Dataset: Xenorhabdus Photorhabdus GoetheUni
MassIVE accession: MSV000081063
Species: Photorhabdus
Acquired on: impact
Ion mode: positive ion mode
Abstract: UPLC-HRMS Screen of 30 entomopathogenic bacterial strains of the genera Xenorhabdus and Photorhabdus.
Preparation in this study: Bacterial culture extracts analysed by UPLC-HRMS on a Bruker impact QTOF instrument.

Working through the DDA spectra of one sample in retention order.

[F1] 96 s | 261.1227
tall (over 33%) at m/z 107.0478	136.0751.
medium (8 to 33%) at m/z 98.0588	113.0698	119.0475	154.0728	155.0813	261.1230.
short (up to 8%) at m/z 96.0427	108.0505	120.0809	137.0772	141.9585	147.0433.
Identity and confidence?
Level 3: C14H16N2O3 | [M+H]+ | cyclo(tyrosyl-prolyl) or isomer | O=C1NC(Cc2ccc(O)cc2)C(=O)N2CCCC12.
Fragment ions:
  261.1230 = C14H17N2O3+ (precursor)
  155.0813 = C7H11N2O2+
  147.0433 = C9H7O2+
  136.0751 = C8H10NO+
  119.0475 = C8H7O+
  113.0698 = C5H9N2O+
  107.0478 = C7H7O+
  98.0588 = C5H8NO+
  96.0427 = C5H6NO+

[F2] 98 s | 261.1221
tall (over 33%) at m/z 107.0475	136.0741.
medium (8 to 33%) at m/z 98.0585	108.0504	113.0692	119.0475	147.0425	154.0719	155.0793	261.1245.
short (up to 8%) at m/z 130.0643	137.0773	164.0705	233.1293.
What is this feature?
C14H16N2O3, [M+H]+: cyclo(tyrosyl-prolyl) or an isomer (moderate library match). O=C1NC(Cc2ccc(O)cc2)C(=O)N2CCCC12. Class: Carboxylic acids and derivatives.
Fragment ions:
  155.0793 = C7H11N2O2+
  147.0425 = C9H7O2+
  136.0741 = C8H10NO+
  119.0475 = C8H7O+
  113.0692 = C5H9N2O+
  107.0475 = C7H7O+
  98.0585 = C5H8NO+

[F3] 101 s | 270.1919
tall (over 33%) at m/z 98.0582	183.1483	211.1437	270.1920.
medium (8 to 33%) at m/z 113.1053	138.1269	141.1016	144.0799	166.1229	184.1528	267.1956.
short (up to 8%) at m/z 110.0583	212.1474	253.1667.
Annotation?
Likely formula C12H23N5O2 ([M+H]+, ion C12H24N5O2+).
Fragment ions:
  270.1920 = C12H24N5O2+ (precursor)
  211.1437 = C11H19N2O2+ (CH5N3 lost)
  183.1483 = C10H19N2O+ (C2H5N3O lost)
  166.1229 = C10H16NO+
  144.0799 = C10H10N+
  141.1016 = C7H13N2O+
  138.1269 = C9H16N+
  113.1053 = C6H13N2+
  110.0583 = C6H8NO+
  98.0582 = C5H8NO+
Possible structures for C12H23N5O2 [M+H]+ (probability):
  cyclo(L-Leu-Arg), CC(C)CC1NC(=O)C(CCCNC(=N)N)NC1=O (49%)
  CCC(C)C1NC(=O)C(CCCNC(=N)N)NC1=O (in silico) (7%)
  something else (44%)

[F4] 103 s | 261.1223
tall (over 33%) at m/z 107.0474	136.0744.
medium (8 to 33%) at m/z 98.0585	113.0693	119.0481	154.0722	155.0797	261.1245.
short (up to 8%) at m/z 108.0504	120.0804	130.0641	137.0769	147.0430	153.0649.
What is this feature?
Neutral formula C14H16N2O3 ([M+H]+); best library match cyclo(tyrosyl-prolyl), SMILES O=C1NC(Cc2ccc(O)cc2)C(=O)N2CCCC12. A positional isomer or stereoisomer could give the same spectrum. Class: Organic acids and derivatives > Carboxylic acids and derivatives.
Fragment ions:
  155.0797 = C7H11N2O2+ (*C1NC(=O)C2CCCN2C1=O)
  153.0649 = C7H9N2O2+ (*C1NC(=O)C2CCCN2C1=O)
  147.0430 = C9H7O2+
  136.0744 = C8H10NO+ tyrosine immonium
  119.0481 = C8H7O+
  113.0693 = C5H9N2O+
  107.0474 = C7H7O+ hydroxybenzyl
  98.0585 = C5H8NO+

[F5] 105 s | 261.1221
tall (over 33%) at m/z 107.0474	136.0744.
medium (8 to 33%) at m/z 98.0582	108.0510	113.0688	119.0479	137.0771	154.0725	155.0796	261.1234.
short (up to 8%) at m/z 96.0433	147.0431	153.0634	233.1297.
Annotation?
C14H16N2O3, seen as [M+H]+. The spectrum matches cyclo(tyrosyl-prolyl), C1CC2C(=O)NC(Cc3ccc(O)cc3)C(=O)N2C1 (MSI level 2). (Organic acids and derivatives > Carboxylic acids and derivatives).
Fragment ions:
  261.1234 = C14H17N2O3+ (precursor)
  155.0796 = C7H11N2O2+ (*C1NC(=O)C2CCCN2C1=O)
  153.0634 = C7H9N2O2+ (*C1NC(=O)C2CCCN2C1=O)
  147.0431 = C9H7O2+
  136.0744 = C8H10NO+ tyrosine immonium
  119.0479 = C8H7O+
  113.0688 = C5H9N2O+
  107.0474 = C7H7O+ hydroxybenzyl
  98.0582 = C5H8NO+
  96.0433 = C5H6NO+

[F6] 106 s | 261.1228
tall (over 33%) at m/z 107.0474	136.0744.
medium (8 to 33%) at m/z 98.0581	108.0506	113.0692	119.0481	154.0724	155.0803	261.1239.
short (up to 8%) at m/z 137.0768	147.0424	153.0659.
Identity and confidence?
Level 2: cyclo(tyrosyl-prolyl) | C14H16N2O3 | [M+H]+ | O=C1NC(Cc2ccc(O)cc2)C(=O)N2CCCC12. (Carboxylic acids and derivatives).
Fragment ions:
  261.1239 = C14H17N2O3+ (precursor)
  155.0803 = C7H11N2O2+ (*C1NC(=O)C2CCCN2C1=O)
  153.0659 = C7H9N2O2+ (*C1NC(=O)C2CCCN2C1=O)
  147.0424 = C9H7O2+
  136.0744 = C8H10NO+ tyrosine immonium
  119.0481 = C8H7O+
  113.0692 = C5H9N2O+
  107.0474 = C7H7O+ hydroxybenzyl
  98.0581 = C5H8NO+

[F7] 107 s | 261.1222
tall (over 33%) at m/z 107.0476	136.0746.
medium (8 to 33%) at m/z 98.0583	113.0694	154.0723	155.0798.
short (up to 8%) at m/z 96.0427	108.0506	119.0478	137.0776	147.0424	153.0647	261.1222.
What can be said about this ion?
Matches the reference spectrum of cyclo(tyrosyl-prolyl). Formula C14H16N2O3, ion [M+H]+, structure O=C1NC(Cc2ccc(O)cc2)C(=O)N2CCCC12. No standard was run, so an isomer is possible.
Fragment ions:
  261.1222 = C14H17N2O3+ (precursor)
  155.0798 = C7H11N2O2+ (*C1NC(=O)C2CCCN2C1=O)
  153.0647 = C7H9N2O2+ (*C1NC(=O)C2CCCN2C1=O)
  147.0424 = C9H7O2+
  136.0746 = C8H10NO+ tyrosine immonium
  119.0478 = C8H7O+
  113.0694 = C5H9N2O+
  107.0476 = C7H7O+ hydroxybenzyl
  98.0583 = C5H8NO+

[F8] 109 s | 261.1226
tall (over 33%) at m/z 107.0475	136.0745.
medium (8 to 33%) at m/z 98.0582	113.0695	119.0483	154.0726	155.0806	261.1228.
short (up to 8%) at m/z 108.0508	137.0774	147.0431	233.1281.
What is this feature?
Level 2: cyclo(tyrosyl-prolyl) | C14H16N2O3 | [M+H]+ | O=C1NC(Cc2ccc(O)cc2)C(=O)N2CCCC12.
Fragment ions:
  261.1228 = C14H17N2O3+ (precursor)
  233.1281 = C13H17N2O2+ (CO lost)
  155.0806 = C7H11N2O2+ (*C1NC(=O)C2CCCN2C1=O)
  147.0431 = C9H7O2+
  136.0745 = C8H10NO+ tyrosine immonium
  119.0483 = C8H7O+
  113.0695 = C5H9N2O+
  107.0475 = C7H7O+ hydroxybenzyl
  98.0582 = C5H8NO+

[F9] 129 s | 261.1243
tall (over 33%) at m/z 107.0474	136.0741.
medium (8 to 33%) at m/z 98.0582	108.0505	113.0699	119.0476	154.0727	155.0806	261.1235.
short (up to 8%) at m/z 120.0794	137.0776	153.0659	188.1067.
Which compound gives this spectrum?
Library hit: cyclo(tyrosyl-prolyl); C14H16N2O3; [M+H]+; O=C1NC(Cc2ccc(O)cc2)C(=O)N2CCCC12. Compound class: Organic acids and derivatives / Carboxylic acids and derivatives.
Fragment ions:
  261.1235 = C14H17N2O3+ (precursor)
  188.1067 = C12H14NO+ (C2H3NO2 lost)
  155.0806 = C7H11N2O2+ (*C1NC(=O)C2CCCN2C1=O)
  153.0659 = C7H9N2O2+ (*C1NC(=O)C2CCCN2C1=O)
  136.0741 = C8H10NO+ tyrosine immonium
  119.0476 = C8H7O+
  113.0699 = C5H9N2O+
  107.0474 = C7H7O+ hydroxybenzyl
  98.0582 = C5H8NO+

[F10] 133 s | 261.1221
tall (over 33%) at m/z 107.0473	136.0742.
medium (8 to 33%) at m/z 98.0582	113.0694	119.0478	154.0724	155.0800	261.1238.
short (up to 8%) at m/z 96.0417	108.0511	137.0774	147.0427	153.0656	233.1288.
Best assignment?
Neutral formula C14H16N2O3 ([M+H]+); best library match cyclo(tyrosyl-prolyl), SMILES O=C1NC(Cc2ccc(O)cc2)C(=O)N2CCCC12. Class: Organic acids and derivatives / Carboxylic acids and derivatives.
Fragment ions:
  261.1238 = C14H17N2O3+ (precursor)
  233.1288 = C13H17N2O2+ (CO lost)
  155.0800 = C7H11N2O2+ (*C1NC(=O)C2CCCN2C1=O)
  153.0656 = C7H9N2O2+ (*C1NC(=O)C2CCCN2C1=O)
  147.0427 = C9H7O2+
  136.0742 = C8H10NO+ tyrosine immonium
  119.0478 = C8H7O+
  113.0694 = C5H9N2O+
  107.0473 = C7H7O+ hydroxybenzyl
  98.0582 = C5H8NO+

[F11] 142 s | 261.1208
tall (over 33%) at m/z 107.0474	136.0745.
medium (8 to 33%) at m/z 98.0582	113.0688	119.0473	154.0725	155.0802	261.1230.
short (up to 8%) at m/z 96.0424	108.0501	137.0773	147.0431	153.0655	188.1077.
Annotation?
cyclo(tyrosyl-prolyl), C14H16N2O3, [M+H]+, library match (level 2). SMILES O=C1NC(Cc2ccc(O)cc2)C(=O)N2CCCC12 A positional isomer or stereoisomer could give the same spectrum. Compound class: Organic acids and derivatives > Carboxylic acids and derivatives.
Fragment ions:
  261.1230 = C14H17N2O3+ (precursor)
  155.0802 = C7H11N2O2+ (*C1NC(=O)C2CCCN2C1=O)
  153.0655 = C7H9N2O2+ (*C1NC(=O)C2CCCN2C1=O)
  147.0431 = C9H7O2+
  136.0745 = C8H10NO+ tyrosine immonium
  119.0473 = C8H7O+
  113.0688 = C5H9N2O+
  107.0474 = C7H7O+ hydroxybenzyl
  98.0582 = C5H8NO+

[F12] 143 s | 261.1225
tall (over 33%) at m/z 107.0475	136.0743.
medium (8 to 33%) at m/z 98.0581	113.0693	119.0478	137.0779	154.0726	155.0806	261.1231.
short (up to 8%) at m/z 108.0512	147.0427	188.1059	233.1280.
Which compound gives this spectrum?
C14H16N2O3, seen as [M+H]+. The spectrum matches cyclo(tyrosyl-prolyl), O=C1NC(Cc2ccc(O)cc2)C(=O)N2CCCC12 (MSI level 2).
Fragment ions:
  261.1231 = C14H17N2O3+ (precursor)
  233.1280 = C13H17N2O2+ (CO lost)
  188.1059 = C12H14NO+ (C2H3NO2 lost)
  155.0806 = C7H11N2O2+ (*C1NC(=O)C2CCCN2C1=O)
  147.0427 = C9H7O2+
  136.0743 = C8H10NO+ tyrosine immonium
  119.0478 = C8H7O+
  113.0693 = C5H9N2O+
  107.0475 = C7H7O+ hydroxybenzyl
  98.0581 = C5H8NO+

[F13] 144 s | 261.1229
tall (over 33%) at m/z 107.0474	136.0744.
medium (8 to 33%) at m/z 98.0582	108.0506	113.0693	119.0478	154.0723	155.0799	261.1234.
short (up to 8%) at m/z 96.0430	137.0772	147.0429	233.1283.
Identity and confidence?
Neutral formula C14H16N2O3 ([M+H]+); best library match cyclo(tyrosyl-prolyl), SMILES C1(Cc2ccc(O)cc2)NC(=O)C2CCCN2C1=O. Compound class: Carboxylic acids and derivatives.
Fragment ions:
  261.1234 = C14H17N2O3+ (precursor)
  233.1283 = C13H17N2O2+ (CO lost)
  155.0799 = C7H11N2O2+ (*C1NC(=O)C2CCCN2C1=O)
  147.0429 = C9H7O2+
  136.0744 = C8H10NO+ tyrosine immonium
  119.0478 = C8H7O+
  113.0693 = C5H9N2O+
  107.0474 = C7H7O+ hydroxybenzyl
  98.0582 = C5H8NO+
  96.0430 = C5H6NO+

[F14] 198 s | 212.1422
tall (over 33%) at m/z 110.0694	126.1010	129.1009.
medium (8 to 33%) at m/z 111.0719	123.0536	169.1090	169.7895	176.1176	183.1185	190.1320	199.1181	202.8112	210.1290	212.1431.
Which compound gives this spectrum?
Unassigned.

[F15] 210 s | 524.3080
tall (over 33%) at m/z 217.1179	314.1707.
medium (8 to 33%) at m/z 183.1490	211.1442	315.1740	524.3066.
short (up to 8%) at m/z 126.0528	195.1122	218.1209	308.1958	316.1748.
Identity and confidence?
Likely formula C25H41N5O7 ([M+H]+, ion C25H42N5O7+). Class: Polypeptides.
Fragment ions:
  524.3066 = C25H42N5O7+ (precursor)
  195.1122 = C10H15N2O2+
  183.1490 = C10H19N2O+
  126.0528 = C6H8NO2+
Possible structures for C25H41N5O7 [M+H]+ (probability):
  CCC(C)C(NC(=O)C1CCCN1)C(=O)N1CCCC1C(=O)N1CCCC1C(=O)NC(C(=O)O)C(C)O (in silico) (16%)
  CC(C)CC(NC(=O)C1CCCN1)C(=O)N1CCCC1C(=O)N1CCCC1C(=O)NC(C(=O)O)C(C)O (in silico) (8%)
  something else (76%)

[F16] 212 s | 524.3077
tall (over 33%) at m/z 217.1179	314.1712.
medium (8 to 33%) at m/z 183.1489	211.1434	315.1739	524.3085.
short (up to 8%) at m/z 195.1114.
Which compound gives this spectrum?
Likely formula C25H41N5O7 ([M+H]+, ion C25H42N5O7+). Class: Polypeptides.
Fragment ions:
  524.3085 = C25H42N5O7+ (precursor)
  211.1434 = C11H19N2O2+
  183.1489 = C10H19N2O+
Possible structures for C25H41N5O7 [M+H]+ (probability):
  CCC(C)C(NC(=O)C1CCCN1)C(=O)N1CCCC1C(=O)N1CCCC1C(=O)NC(C(=O)O)C(C)O (in silico) (16%)
  CC(C)CC(NC(=O)C1CCCN1)C(=O)N1CCCC1C(=O)N1CCCC1C(=O)NC(C(=O)O)C(C)O (in silico) (8%)
  something else (76%)

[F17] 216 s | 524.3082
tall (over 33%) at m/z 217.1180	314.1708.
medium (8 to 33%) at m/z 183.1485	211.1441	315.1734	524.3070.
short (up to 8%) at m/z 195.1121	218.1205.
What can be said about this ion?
Likely formula C25H41N5O7 ([M+H]+, ion C25H42N5O7+). Class: Polypeptides.
Fragment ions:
  524.3070 = C25H42N5O7+ (precursor)
  183.1485 = C10H19N2O+
Possible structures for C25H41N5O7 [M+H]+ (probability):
  CCC(C)C(NC(=O)C1CCCN1)C(=O)N1CCCC1C(=O)N1CCCC1C(=O)NC(C(=O)O)C(C)O (in silico) (16%)
  CC(C)CC(NC(=O)C1CCCN1)C(=O)N1CCCC1C(=O)N1CCCC1C(=O)NC(C(=O)O)C(C)O (in silico) (8%)
  something else (76%)

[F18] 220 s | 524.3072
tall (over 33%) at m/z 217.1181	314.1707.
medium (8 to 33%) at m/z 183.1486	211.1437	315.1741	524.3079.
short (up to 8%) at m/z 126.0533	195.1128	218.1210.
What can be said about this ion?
Likely formula C25H41N5O7 ([M+H]+, ion C25H42N5O7+). Class: Polypeptides.
Fragment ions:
  524.3079 = C25H42N5O7+ (precursor)
  183.1486 = C10H19N2O+
Possible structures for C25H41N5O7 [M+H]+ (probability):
  CCC(C)C(NC(=O)C1CCCN1)C(=O)N1CCCC1C(=O)N1CCCC1C(=O)NC(C(=O)O)C(C)O (in silico) (16%)
  CC(C)CC(NC(=O)C1CCCN1)C(=O)N1CCCC1C(=O)N1CCCC1C(=O)NC(C(=O)O)C(C)O (in silico) (8%)
  something else (76%)

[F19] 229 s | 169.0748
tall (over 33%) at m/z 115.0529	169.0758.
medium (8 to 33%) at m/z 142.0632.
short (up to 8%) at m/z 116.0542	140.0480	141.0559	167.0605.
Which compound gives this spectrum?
Level 2: Norharman | C11H8N2 | [M+H]+ | c1ccc2c(c1)[nH]c1cnccc12 Alternative with the same formula: Carboline (c1ccc2c(c1)[nH]c1ncccc12). Compound class: Organoheterocyclic compounds / Indoles and derivatives.
Fragment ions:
  169.0758 = C11H9N2+ (precursor)
  142.0632 = C10H8N+ (HCN lost)
  140.0480 = C10H6N+ (CH3N lost)
  115.0529 = C9H7+ (C2H2N2 lost)

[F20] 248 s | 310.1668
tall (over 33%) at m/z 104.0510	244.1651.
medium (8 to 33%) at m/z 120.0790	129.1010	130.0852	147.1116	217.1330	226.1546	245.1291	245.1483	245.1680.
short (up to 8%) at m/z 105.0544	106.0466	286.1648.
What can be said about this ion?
No annotation.

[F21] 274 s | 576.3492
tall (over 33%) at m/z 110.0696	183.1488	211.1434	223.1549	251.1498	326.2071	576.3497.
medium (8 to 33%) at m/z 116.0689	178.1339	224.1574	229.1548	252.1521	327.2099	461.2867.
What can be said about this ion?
Likely formula C28H45N7O6 ([M+H]+, ion C28H46N7O6+). Class: Polypeptides.
Fragment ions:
  576.3497 = C28H46N7O6+ (precursor)
  211.1434 = C11H19N2O2+
  183.1488 = C10H19N2O+
  116.0689 = C5H10NO2+
  110.0696 = C5H8N3+
Possible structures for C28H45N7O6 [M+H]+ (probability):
  CC(C)CC(NC(=O)C1CCCN1C(=O)C(CC(C)C)NC(=O)C(N)Cc1cnc[nH]1)C(=O)N1CCCC1C(=O)O (13%)
  CCC(C)C(NC(=O)C1CCCN1C(=O)C(NC(=O)C(N)Cc1cnc[nH]1)C(C)CC)C(=O)N1CCCC1C(=O)O (in silico) (4%)
  CCC(C)C(NC(=O)C(N)Cc1cnc[nH]1)C(=O)N1CCCC1C(=O)NC(CC(C)C)C(=O)N1CCCC1C(=O)O (in silico) (3%)
  something else (80%)

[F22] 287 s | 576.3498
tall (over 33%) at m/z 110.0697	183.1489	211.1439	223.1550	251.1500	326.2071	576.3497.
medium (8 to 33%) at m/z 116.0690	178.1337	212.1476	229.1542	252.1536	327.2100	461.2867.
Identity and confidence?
Likely formula C28H45N7O6 ([M+H]+, ion C28H46N7O6+). Class: Polypeptides.
Fragment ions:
  576.3497 = C28H46N7O6+ (precursor)
  183.1489 = C10H19N2O+
  116.0690 = C5H10NO2+
  110.0697 = C5H8N3+
Possible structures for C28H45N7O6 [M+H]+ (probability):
  CC(C)CC(NC(=O)C1CCCN1C(=O)C(CC(C)C)NC(=O)C(N)Cc1cnc[nH]1)C(=O)N1CCCC1C(=O)O (13%)
  CCC(C)C(NC(=O)C1CCCN1C(=O)C(NC(=O)C(N)Cc1cnc[nH]1)C(C)CC)C(=O)N1CCCC1C(=O)O (in silico) (4%)
  CCC(C)C(NC(=O)C(N)Cc1cnc[nH]1)C(=O)N1CCCC1C(=O)NC(CC(C)C)C(=O)N1CCCC1C(=O)O (in silico) (3%)
  something else (80%)

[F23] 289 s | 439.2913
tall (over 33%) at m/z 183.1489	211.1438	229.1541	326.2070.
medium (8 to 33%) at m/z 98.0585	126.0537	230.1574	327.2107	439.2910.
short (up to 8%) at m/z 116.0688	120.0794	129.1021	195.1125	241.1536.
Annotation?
Likely formula C22H38N4O5 ([M+H]+, ion C22H39N4O5+). Class: Polypeptides.
Fragment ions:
  439.2910 = C22H39N4O5+ (precursor)
  195.1125 = C10H15N2O2+
  183.1489 = C10H19N2O+
  126.0537 = C6H8NO2+
  120.0794 = C8H10N+
  98.0585 = C5H8NO+
Possible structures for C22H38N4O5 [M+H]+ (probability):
  CC(C)CC(N)C(=O)N1CCCC1C(=O)N1CCCC1C(=O)NC(CC(C)C)C(=O)O (9%)
  CCC(C)C(N)C(=O)N1CCCC1C(=O)N1CCCC1C(=O)NC(CC(C)C)C(=O)O (in silico) (7%)
  CCC(C)C(NC(=O)C1CCCN1C(=O)C1CCCN1C(=O)C(N)CC(C)C)C(=O)O (in silico) (4%)
  CCC(C)C(N)C(=O)N1CCCC1C(=O)N1CCCC1C(=O)NC(C(=O)O)C(C)CC (in silico) (4%)
  something else (76%)

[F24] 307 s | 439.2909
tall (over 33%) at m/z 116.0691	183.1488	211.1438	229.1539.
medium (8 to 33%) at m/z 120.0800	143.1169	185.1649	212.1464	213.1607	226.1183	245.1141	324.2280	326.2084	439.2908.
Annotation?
Likely formula C22H38N4O5 ([M+H]+, ion C22H39N4O5+). Class: Polypeptides.
Fragment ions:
  439.2908 = C22H39N4O5+ (precursor)
  326.2084 = C21H28NO2+
  213.1607 = C16H21+
  185.1649 = C10H21N2O+
  183.1488 = C10H19N2O+
  143.1169 = C7H15N2O+
  120.0800 = C8H10N+
  116.0691 = C5H10NO2+
Possible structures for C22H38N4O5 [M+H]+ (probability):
  CC(C)CC(N)C(=O)N1CCCC1C(=O)NC(CC(C)C)C(=O)N1CCCC1C(=O)O (in silico) (7%)
  CCC(C)C(N)C(=O)N1CCCC1C(=O)NC(CC(C)C)C(=O)N1CCCC1C(=O)O (in silico) (4%)
  CCC(C)C(NC(=O)C1CCCN1C(=O)C(N)CC(C)C)C(=O)N1CCCC1C(=O)O (in silico) (3%)
  something else (86%)

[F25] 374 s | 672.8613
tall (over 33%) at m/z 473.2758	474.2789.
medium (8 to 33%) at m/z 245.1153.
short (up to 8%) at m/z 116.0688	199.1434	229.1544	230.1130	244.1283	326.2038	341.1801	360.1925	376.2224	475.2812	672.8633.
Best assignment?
No confident match or formula.

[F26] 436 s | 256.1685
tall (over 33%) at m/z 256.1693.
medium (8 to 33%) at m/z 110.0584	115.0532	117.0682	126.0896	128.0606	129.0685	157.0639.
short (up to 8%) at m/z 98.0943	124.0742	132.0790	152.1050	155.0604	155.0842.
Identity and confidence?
The ion is C17H22NO+.
Fragment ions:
  256.1693 = C17H22NO+ (precursor)
  157.0639 = C11H9O+ (C6H13N lost)
  155.0842 = C12H11+
  152.1050 = C9H14NO+
  132.0790 = C9H10N+
  129.0685 = C10H9+
  126.0896 = C7H12NO+
  124.0742 = C7H10NO+
  117.0682 = C9H9+
  115.0532 = C9H7+
  110.0584 = C6H8NO+
  98.0943 = C6H12N+

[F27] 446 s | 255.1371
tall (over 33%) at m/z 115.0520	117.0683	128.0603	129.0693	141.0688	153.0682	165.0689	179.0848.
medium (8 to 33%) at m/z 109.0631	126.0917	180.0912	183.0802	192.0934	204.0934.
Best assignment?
The ion is C17H19O2+.
Fragment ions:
  183.0802 = C13H11O+ (C4H8O lost)
  179.0848 = C14H11+ (C3H8O2 lost)
  165.0689 = C13H9+ (C4H10O2 lost)
  153.0682 = C12H9+
  141.0688 = C11H9+
  129.0693 = C10H9+
  117.0683 = C9H9+
  115.0520 = C9H7+
  109.0631 = C7H9O+

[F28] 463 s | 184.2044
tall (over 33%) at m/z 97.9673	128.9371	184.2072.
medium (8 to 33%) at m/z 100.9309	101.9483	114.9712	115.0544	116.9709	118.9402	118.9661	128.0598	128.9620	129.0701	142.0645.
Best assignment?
Unassigned.

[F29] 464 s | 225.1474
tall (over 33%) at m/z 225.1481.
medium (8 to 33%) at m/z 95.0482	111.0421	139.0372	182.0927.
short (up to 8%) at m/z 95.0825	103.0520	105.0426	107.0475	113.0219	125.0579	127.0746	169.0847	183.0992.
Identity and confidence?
Likely formula C13H20O3 ([M+H]+, ion C13H21O3+). Class: Pyrans.
Fragment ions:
  225.1481 = C13H21O3+ (precursor)
  183.0992 = C10H15O3+ (C3H6 lost)
  169.0847 = C9H13O3+ (C4H8 lost)
  139.0372 = C7H7O3+ (C6H14 lost)
  127.0746 = C7H11O2+ (C6H10O lost)
  125.0579 = C7H9O2+
  113.0219 = C5H5O3+
  111.0421 = C6H7O2+
  107.0475 = C7H7O+
  103.0520 = C8H7+
  95.0482 = C6H7O+
Possible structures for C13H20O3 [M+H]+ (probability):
  6-butan-2-yl-4-hydroxy-3-(2-methylpropyl)pyran-2-one, CCC(C)c1cc(O)c(CC(C)C)c(=O)o1 (5%)
  CCCCc1c(O)cc(CC(C)C)oc1=O (in silico) (5%)
  CC(C)Cc1cc(O)c(CC(C)C)c(=O)o1 (in silico) (4%)
  something else (86%)

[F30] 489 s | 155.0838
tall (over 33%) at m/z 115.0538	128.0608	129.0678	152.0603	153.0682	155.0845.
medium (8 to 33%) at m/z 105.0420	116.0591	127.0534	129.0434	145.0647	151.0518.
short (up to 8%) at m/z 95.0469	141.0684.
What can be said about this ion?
The ion is C12H11+.
Fragment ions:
  155.0845 = C12H11+ (precursor)
  141.0684 = C11H9+ (CH2 lost)
  129.0678 = C10H9+ (C2H2 lost)
  127.0534 = C10H7+ (C2H4 lost)
  115.0538 = C9H7+ (C3H4 lost)

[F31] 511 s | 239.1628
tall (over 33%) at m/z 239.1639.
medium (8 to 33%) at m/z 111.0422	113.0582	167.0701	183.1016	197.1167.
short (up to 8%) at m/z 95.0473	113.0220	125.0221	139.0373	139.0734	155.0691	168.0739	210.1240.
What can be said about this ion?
Level 3: related to the [M+H]+ ion of Photopyrone A, CCCCCCc1c(O)cc(CC(C)C)oc1=O, with -CH2 (-14.0157 Da). (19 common, 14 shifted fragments) So [M+H]+ of C14H22O3. Suggests one CH2 fewer (demethylated form or lower homolog). The link is tentative.
Fragment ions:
  239.1639 = C14H23O3+ (precursor)
  197.1167 = C11H17O3+ (C3H6 lost)
  183.1016 = C10H15O3+ (C4H8 lost)
  167.0701 = C9H11O3+ (C5H12 lost)
  155.0691 = C8H11O3+ (C6H12 lost)
  139.0734 = C8H11O2+
  139.0373 = C7H7O3+
  125.0221 = C6H5O3+
  113.0582 = C6H9O2+
  113.0220 = C5H5O3+
  111.0422 = C6H7O2+
  95.0473 = C6H7O+

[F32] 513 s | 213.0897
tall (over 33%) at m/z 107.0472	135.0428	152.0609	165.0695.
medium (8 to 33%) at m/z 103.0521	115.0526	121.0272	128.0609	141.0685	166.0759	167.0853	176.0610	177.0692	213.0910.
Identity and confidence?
The ion is C14H13O2+.
Fragment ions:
  213.0910 = C14H13O2+ (precursor)
  177.0692 = C14H9+ (2 H2O lost)
  167.0853 = C13H11+ (CH2O2 lost)
  165.0695 = C13H9+ (CH4O2 lost)
  141.0685 = C11H9+ (C3H4O2 lost)
  135.0428 = C8H7O2+ (C6H6 lost)
  121.0272 = C7H5O2+ (C7H8 lost)
  115.0526 = C9H7+ (C5H6O2 lost)
  107.0472 = C7H7O+
  103.0521 = C8H7+

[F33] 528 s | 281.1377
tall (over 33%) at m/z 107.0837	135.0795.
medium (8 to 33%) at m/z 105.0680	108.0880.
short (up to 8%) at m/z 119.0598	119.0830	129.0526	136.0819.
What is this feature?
The ion is C15H21O5+.
Fragment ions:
  135.0795 = C9H11O+
  119.0830 = C9H11+
  107.0837 = C8H11+
  105.0680 = C8H9+
Possible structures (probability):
  C=CC1=CC=C(C2OCC3OC(O)CC(O)C3O2)CC1 as [M+H]+ (6%)
  Cc1ccc(C2OC(CO)C(O)C(C(O)CO)O2)cc1C as [M+H-H2O]+ (4%)
  something else (90%)
